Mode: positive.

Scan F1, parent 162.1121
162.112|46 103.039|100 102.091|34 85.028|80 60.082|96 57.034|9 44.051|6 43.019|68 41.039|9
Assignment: Ion formula C7H16NO3+; adduct and structure open. Class: Organonitrogen compounds.
Annotated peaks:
  162.112 C7H16NO3+ (precursor)
  103.039 C4H7O3+ loss of C3H9N
  102.091 C5H12NO+ loss of C2H4O2
  85.028 C4H5O2+ loss of C3H11NO
  60.082 C3H10N+
  57.034 C3H5O+
  43.019 C2H3O+
  41.039 C3H5+

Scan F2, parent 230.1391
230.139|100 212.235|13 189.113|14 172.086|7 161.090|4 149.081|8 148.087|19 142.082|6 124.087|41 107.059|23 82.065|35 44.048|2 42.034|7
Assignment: Ion formula C12H16N5+; adduct and structure open.
Annotated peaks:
  230.139 C12H16N5+ (precursor)
  189.113 C10H13N4+ loss of C2H3N
  172.086 C10H10N3+ loss of C2H6N2
  149.081 C7H9N4+ loss of C5H7N
  148.087 C8H10N3+ loss of C4H6N2
  124.087 C6H10N3+
  82.065 C5H8N+
  42.034 C2H4N+

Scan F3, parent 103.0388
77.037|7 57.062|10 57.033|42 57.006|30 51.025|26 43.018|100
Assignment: Ion C4H7O3+, likely [M+H]+ of C4H6O3; structure open.
Ranked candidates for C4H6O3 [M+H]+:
  17% Acetoacetic acid, CC(=O)CC(=O)O
  7% 2-Oxobutyric acid, CCC(=O)C(=O)O
  5% Succinic acid semialdehyde, O=CCCC(=O)O
  71% something else
Annotated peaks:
  57.033 C3H5O+ loss of CH2O2
  43.018 C2H3O+ loss of C2H4O2

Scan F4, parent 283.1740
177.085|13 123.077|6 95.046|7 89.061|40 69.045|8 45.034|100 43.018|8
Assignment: [M+H]+ of C12H26O7: Hexaethylene glycol, OCCOCCOCCOCCOCCOCCO. Class: Organooxygen compounds.
Ranked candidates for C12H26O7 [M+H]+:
  93% Hexaethylene glycol, OCCOCCOCCOCCOCCOCCO
  7% something else
Annotated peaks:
  89.061 C4H9O2+
  45.034 C2H5O+
  43.018 C2H3O+

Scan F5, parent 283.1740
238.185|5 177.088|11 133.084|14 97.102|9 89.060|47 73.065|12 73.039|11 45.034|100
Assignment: [M+H]+ of C12H26O7: Hexaethylene glycol, OCCOCCOCCOCCOCCOCCO.
Ranked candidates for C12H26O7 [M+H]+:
  94% Hexaethylene glycol, OCCOCCOCCOCCOCCOCCO
  6% something else
Annotated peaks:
  97.102 C7H13+
  89.060 C4H9O2+
  73.065 C4H9O+
  45.034 C2H5O+

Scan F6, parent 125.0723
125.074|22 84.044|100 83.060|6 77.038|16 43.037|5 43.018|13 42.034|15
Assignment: Ion formula C6H9N2O+; adduct and structure open.
Annotated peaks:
  84.044 C4H6NO+ loss of C2H3N
  83.060 C4H7N2+ loss of C2H2O
  43.018 C2H3O+ loss of C4H6N2
  42.034 C2H4N+ loss of C4H5NO

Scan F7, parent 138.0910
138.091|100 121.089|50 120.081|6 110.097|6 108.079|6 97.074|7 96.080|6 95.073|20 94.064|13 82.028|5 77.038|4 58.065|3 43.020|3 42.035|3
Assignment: Ion C8H12NO+, likely [M+H]+ of C8H11NO; structure open.
Ranked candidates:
  25% 2,4,6-Trimethylpyridine 1-oxide, Cc1cc(C)[n+]([O-])c(C)c1 as [M+H]+
  13% 1-hydroxy-2,4,5-trimethylpyridin-1-ium, Cc1cc(C)[n+](O)cc1C as [M]+
  9% 1-hydroxy-2,3,6-trimethylpyridin-1-ium, Cc1ccc(C)[n+](O)c1C as [M]+
  7% 1-hydroxy-2,3,4-trimethylpyridin-1-ium, Cc1cc[n+](O)c(C)c1C as [M]+
  4% 2,3,5-trimethyl-1-oxidopyridin-1-ium, Cc1cc(C)c(C)[n+]([O-])c1 as [M+H]+
  42% something else
Annotated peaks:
  138.091 C8H12NO+ (precursor)
  121.089 C8H11N+•
  120.081 C8H10N+ loss of H2O
  110.097 C7H12N+ loss of CO
  96.080 C6H10N+ loss of C2H2O
  94.064 C6H8N+ loss of C2H4O
  82.028 C4H4NO+ loss of C4H8
  77.038 C6H5+ loss of C2H7NO
  58.065 C3H8N+ loss of C5H4O

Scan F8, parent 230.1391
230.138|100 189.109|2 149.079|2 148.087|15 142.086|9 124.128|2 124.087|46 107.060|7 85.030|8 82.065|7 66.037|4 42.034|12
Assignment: Ion formula C12H16N5+; adduct and structure open. Class: Diazines.
Annotated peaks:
  230.138 C12H16N5+ (precursor)
  148.087 C8H10N3+ loss of C4H6N2
  124.087 C6H10N3+
  107.060 C6H7N2+
  82.065 C5H8N+
  42.034 C2H4N+

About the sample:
Source: Homo sapiens
Instrument: 6545 Q-TOF LC/MS
Project: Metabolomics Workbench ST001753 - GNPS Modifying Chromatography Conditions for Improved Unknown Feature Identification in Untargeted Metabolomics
Tags: GNPS
